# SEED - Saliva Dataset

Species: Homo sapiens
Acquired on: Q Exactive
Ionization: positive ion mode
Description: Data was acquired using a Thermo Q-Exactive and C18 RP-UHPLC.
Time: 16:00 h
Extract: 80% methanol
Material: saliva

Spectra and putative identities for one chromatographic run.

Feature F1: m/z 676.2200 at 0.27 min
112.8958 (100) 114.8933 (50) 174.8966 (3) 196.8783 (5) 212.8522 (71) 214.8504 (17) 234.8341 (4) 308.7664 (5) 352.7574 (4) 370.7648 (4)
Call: No annotation.

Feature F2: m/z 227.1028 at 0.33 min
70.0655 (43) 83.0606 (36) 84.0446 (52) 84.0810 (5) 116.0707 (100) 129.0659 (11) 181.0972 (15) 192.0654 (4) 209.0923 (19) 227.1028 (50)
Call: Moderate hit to PyroGlu-Pro, O=C1CCC(C(=O)N2CCCC2C(=O)O)N1; C10H14N2O4 as [M+H]+. The formula is firmer than the structure.
Peak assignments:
- 227.1028: precursor
- 209.0923: C10H13N2O3+
- 181.0972: C9H13N2O2+
- 116.0707: C5H10NO2+
- 84.0810: C5H10N+
- 84.0446: C4H6NO+
- 70.0655: C4H8N+
